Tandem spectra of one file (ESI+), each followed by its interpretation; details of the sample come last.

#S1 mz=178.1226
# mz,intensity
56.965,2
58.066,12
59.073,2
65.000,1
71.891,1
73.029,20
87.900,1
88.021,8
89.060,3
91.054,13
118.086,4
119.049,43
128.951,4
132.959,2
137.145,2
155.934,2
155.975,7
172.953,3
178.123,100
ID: Assigned ions: 119.049 C8H7O+, 91.054 C7H7+, 58.066 C3H8N+. Ion formula C11H16NO+; adduct and structure open. Estimated probability 1.00. RT = 1.6 min.
Chance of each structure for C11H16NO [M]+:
  0.40 trimethyl(phenacyl)azanium, C[N+](C)(C)CC(=O)c1ccccc1
  0.14 (2-formylphenyl)methyl-trimethylazanium, C[N+](C)(C)Cc1ccccc1C=O
  0.10 (3-formylphenyl)methyl-trimethylazanium, C[N+](C)(C)Cc1cccc(C=O)c1
  0.03 (4-formylphenyl)methyl-trimethylazanium, C[N+](C)(C)Cc1ccc(C=O)cc1
  0.33 something else

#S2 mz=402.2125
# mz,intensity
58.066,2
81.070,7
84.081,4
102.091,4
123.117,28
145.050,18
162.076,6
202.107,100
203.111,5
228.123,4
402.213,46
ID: Peaks explained: 202.107 C9H16NO4+, 145.050 C6H9O4+, 123.117 C9H15+, 81.070 C6H9+. C19H32NO8+; most likely C19H31NO8 as [M+H]+. No structure assigned. Estimated probability 0.98. RT = 1.6 min.
Chance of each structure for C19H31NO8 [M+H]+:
  0.22 CC1(C)CC(OC(=O)CCC(=O)O)CC(C)(C)N1CCOC(=O)CCC(=O)O (in silico)
  0.78 something else

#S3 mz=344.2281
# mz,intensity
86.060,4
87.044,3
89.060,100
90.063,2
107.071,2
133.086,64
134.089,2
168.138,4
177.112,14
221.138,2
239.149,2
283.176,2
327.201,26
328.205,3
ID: Assigned ions: 327.201 C14H31O8+, 133.086 C6H13O3+, 89.060 C4H9O2+. heptaethylene glycol, OCCOCCOCCOCCOCCOCCOCCO; C14H30O8, [M+NH4]+. No standard was run. Class: Organooxygen compounds. Estimated probability 0.96. RT = 1.6 min.
Chance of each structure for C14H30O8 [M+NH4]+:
  0.96 heptaethylene glycol, OCCOCCOCCOCCOCCOCCOCCO
  0.04 something else

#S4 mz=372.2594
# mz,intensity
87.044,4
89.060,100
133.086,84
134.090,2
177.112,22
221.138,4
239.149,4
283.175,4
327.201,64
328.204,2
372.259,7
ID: Peaks explained: 327.201 C14H31O8+, 177.112 C8H17O4+, 133.086 C6H13O3+, 89.060 C4H9O2+. C16H38NO8+; most likely C16H34O8 as [M+NH4]+. No structure assigned. Class: Organooxygen compounds. Estimated probability 0.95. RT = 1.7 min.
Chance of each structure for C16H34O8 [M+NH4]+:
  0.20 CCOCCOCCOCCOCCOCCOCCOCCO
  0.80 something else

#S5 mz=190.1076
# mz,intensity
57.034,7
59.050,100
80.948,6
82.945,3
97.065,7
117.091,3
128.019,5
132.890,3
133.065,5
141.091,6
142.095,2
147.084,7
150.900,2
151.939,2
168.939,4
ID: Assigned ions: 97.065 C6H9O+, 59.050 C3H7O+, 57.034 C3H5O+. Ion formula C8H16NO4+; adduct and structure open. Estimated probability 0.98. RT = 1.7 min

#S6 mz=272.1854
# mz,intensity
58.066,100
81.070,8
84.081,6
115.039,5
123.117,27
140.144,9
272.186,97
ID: Fragment formulas: 140.144 C9H18N+, 123.117 C9H15+, 58.066 C3H8N+. C14H26NO4+; most likely C14H25NO4 as [M+H]+. No structure assigned. Estimated probability 0.98. RT = 1.7 min.
Chance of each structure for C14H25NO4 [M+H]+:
  0.25 COC(=O)CCC(=O)OC1CC(C)(C)NC(C)(C)C1
  0.23 CC1(C)CC(OC(=O)CCCC(=O)O)CC(C)(C)N1
  0.04 CC(CC(=O)OC1CC(C)(C)NC(C)(C)C1)C(=O)O
  0.48 something else

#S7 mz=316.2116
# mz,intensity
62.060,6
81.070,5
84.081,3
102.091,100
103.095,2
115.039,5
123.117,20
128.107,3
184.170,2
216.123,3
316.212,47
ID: Assigned ions: 123.117 C9H15+, 102.091 C5H12NO+, 81.070 C6H9+, 62.060 C2H8NO+. C16H30NO5+; most likely C16H29NO5 as [M+H]+. No structure assigned. Class: Fatty Acyls. Estimated probability 0.91. RT = 1.8 min.
Chance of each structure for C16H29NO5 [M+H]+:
  0.11 COC(=O)CCC(=O)OCCN1C(C)(C)CC(O)CC1(C)C
  0.03 CC1(C)CC(OC(=O)CCCC(=O)O)CC(C)(C)N1CCO (in silico)
  0.03 COC(=O)CCC(=O)OC1CC(C)(C)N(CCO)C(C)(C)C1 (in silico)
  0.83 something else

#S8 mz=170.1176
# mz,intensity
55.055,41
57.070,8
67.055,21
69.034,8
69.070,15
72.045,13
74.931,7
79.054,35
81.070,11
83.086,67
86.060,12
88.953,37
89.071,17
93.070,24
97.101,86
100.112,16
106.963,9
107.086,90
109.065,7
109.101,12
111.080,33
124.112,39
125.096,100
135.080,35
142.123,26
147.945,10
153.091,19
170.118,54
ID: Peaks explained: 125.096 C8H13O+, 124.112 C8H14N+, 107.086 C8H11+, 97.101 C7H13+, 83.086 C6H11+, 55.055 C4H7+. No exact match. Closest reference: Azelaic acid, O=C(O)CCCCCCCC(=O)O ([M+H-H2O]+ 171.1016), shifted by -0.9840 (+HN -O). Ion formula C9H16NO2+. The formula is firmer than the structure. RT = 1.9 min

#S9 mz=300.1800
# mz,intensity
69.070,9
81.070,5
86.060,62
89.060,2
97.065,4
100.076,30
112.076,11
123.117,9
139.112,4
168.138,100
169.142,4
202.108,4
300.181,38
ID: Fragments: 168.138 C10H18NO+, 112.076 C6H10NO+, 100.076 C5H10NO+, 86.060 C4H8NO+. Ion formula C15H26NO5+; adduct and structure open. Estimated probability 0.94. RT = 1.9 min

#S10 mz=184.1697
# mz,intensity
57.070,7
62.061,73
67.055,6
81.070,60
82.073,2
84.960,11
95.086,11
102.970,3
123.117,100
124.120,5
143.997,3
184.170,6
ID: Assigned ions: 123.117 C9H15+, 95.086 C7H11+, 81.070 C6H9+, 67.055 C5H7+, 62.061 C2H8NO+, 57.070 C4H9+. Ion formula C11H22NO+; adduct and structure open. Estimated probability 0.99. RT = 1.9 min

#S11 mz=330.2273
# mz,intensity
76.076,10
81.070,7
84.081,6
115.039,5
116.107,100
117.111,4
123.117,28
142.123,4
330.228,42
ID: Main product ions: 123.117 C9H15+, 116.107 C6H14NO+, 115.039 C5H7O3+, 84.081 C5H10N+, 81.070 C6H9+, 76.076 C3H10NO+. C17H32NO5+; most likely C17H31NO5 as [M+H]+. No structure assigned. Estimated probability 0.97. RT = 1.9 min.
Chance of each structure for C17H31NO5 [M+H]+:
  0.09 COCCN1C(C)(C)CC(OC(=O)CCCC(=O)O)CC1(C)C (in silico)
  0.06 COCCN1C(C)(C)CC(OC(=O)CCC(=O)OC)CC1(C)C (in silico)
  0.85 something else

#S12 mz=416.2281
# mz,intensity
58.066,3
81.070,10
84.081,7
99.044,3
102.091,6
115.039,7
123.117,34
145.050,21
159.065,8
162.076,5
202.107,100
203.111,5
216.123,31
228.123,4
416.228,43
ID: Main product ions: 216.123 C10H18NO4+, 202.107 C9H16NO4+, 123.117 C9H15+. C20H34NO8+; most likely C20H33NO8 as [M+H]+. No structure assigned. Estimated probability 0.94. RT = 2.0 min

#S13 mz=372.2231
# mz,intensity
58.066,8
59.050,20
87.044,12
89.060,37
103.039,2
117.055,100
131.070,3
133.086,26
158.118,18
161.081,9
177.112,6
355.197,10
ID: Peaks explained: 158.118 C8H16NO2+, 133.086 C6H13O3+, 117.055 C5H9O3+, 89.060 C4H9O2+, 87.044 C4H7O2+, 59.050 C3H7O+. Ion formula C15H34NO9+; adduct and structure open. Estimated probability 1.00. RT = 2.0 min

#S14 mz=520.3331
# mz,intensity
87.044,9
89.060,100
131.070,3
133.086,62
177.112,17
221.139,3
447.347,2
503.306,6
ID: Fragments: 133.086 C6H13O3+, 89.060 C4H9O2+. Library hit: undecaethylene glycol; C22H46O12; [M+NH4]+; OCCOCCOCCOCCOCCOCCOCCOCCOCCOCCOCCO. RT = 2.0 min

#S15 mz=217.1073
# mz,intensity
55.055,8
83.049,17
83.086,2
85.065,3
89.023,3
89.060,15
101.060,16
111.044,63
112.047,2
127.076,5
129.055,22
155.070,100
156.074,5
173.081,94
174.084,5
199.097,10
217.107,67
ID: Ion formula C10H17O5+; adduct and structure open. Estimated probability 0.99. RT = 2.1 min

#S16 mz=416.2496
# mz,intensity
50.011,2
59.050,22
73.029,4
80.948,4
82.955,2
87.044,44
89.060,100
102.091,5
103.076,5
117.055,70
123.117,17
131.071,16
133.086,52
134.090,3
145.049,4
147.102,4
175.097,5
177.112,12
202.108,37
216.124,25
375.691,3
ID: Main product ions: 133.086 C6H13O3+, 117.055 C5H9O3+, 89.060 C4H9O2+, 87.044 C4H7O2+. Ion formula C17H38NO10+; adduct and structure open. Estimated probability 0.96. RT = 2.1 min

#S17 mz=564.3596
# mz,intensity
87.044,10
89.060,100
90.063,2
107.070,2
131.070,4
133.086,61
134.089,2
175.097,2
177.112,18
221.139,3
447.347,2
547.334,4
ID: Losses: H3N (ammonia) to 547.334. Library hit: dodecaethylene glycol; C24H50O13; [M+NH4]+; OCCOCCOCCOCCOCCOCCOCCOCCOCCOCCOCCOCCO. RT = 2.1 min

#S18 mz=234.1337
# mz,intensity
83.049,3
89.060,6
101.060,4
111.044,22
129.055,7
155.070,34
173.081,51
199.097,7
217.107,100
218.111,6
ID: Peaks explained: 217.107 C10H17O5+, 199.097 C10H15O4+, 173.081 C8H13O4+, 155.070 C8H11O3+, 129.055 C6H9O3+, 111.044 C6H7O2+. Ion formula C10H20NO5+; adduct and structure open. Estimated probability 1.00. RT = 2.1 min

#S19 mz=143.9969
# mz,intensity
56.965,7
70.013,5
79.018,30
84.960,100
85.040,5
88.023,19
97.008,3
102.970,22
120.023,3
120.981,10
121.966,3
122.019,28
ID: No confident match or formula. RT = 2.1 min

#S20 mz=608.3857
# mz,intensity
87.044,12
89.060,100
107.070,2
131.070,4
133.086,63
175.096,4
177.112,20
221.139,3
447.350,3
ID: Assigned ions: 133.086 C6H13O3+, 89.060 C4H9O2+. C26H54O14, [M+NH4]+: HO-PEG13-OH or an isomer (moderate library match). OCCOCCOCCOCCOCCOCCOCCOCCOCCOCCOCCOCCOCCO. RT = 2.2 min

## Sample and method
Source given for the study: environmental samples
Acquired on: Q Exactive
Preparation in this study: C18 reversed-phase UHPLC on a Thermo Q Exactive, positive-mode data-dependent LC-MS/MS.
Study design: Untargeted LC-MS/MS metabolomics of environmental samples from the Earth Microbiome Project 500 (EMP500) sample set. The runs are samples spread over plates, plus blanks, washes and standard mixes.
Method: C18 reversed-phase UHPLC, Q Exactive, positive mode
Dataset: EMP 500 Metabolomics
